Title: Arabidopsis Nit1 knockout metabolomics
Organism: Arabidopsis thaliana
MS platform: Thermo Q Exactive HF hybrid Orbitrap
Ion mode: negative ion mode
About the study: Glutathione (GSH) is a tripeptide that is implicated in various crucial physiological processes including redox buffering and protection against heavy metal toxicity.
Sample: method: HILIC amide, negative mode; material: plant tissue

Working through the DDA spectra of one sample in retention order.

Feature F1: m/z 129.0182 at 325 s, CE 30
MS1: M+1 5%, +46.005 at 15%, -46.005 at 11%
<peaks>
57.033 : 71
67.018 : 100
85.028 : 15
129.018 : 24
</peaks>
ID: The ion is C5H5O4-.
Peak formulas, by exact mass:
m/z 129.018 C5H5O4- (precursor)
m/z 85.028 C4H5O2-
m/z 67.018 C4H3O-
m/z 57.033 C3H5O-

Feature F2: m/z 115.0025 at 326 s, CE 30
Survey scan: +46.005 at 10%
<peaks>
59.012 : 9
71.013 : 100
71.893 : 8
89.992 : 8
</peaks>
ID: The ion is C4H3O4-.
Peak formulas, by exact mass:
m/z 71.013 C3H3O2-
m/z 59.012 C2H3O2-

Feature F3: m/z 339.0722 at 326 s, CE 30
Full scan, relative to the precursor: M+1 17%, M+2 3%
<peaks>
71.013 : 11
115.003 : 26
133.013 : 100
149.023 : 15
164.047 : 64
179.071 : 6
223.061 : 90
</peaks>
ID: The ion is C15H15O9-. Class: Cinnamic acids and derivatives.
Peak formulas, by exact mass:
m/z 179.071 C10H11O3-
m/z 164.047 C9H8O3-•
m/z 149.023 C8H5O3-
m/z 133.013 C4H5O5-
m/z 115.003 C4H3O4-
m/z 71.013 C3H3O2-

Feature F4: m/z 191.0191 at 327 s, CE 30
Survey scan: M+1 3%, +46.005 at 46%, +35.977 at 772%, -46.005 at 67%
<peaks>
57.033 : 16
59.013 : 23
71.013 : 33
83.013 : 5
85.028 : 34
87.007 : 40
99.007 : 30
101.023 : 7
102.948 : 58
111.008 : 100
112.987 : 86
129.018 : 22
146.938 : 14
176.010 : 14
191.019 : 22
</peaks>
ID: The ion is C6H7O7-.
Peak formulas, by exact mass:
m/z 191.019 C6H7O7- (precursor)
m/z 129.018 C5H5O4-
m/z 112.987 C4HO4-
m/z 111.008 C5H3O3-
m/z 101.023 C4H5O3-
m/z 99.007 C4H3O3-
m/z 87.007 C3H3O3-
m/z 85.028 C4H5O2-
m/z 83.013 C4H3O2-
m/z 71.013 C3H3O2-
m/z 59.013 C2H3O2-
m/z 57.033 C3H5O-

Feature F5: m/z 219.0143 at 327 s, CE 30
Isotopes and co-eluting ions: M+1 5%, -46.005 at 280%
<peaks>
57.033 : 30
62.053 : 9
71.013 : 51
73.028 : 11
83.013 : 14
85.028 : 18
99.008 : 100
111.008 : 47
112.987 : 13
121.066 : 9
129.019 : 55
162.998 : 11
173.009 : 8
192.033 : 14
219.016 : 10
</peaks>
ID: The ion is C7H7O8-.
Peak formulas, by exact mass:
m/z 173.009 C6H5O6-
m/z 129.019 C5H5O4-
m/z 112.987 C4HO4-
m/z 111.008 C5H3O3-
m/z 99.008 C4H3O3-
m/z 85.028 C4H5O2-
m/z 83.013 C4H3O2-
m/z 73.028 C3H5O2-
m/z 71.013 C3H3O2-
m/z 57.033 C3H5O-
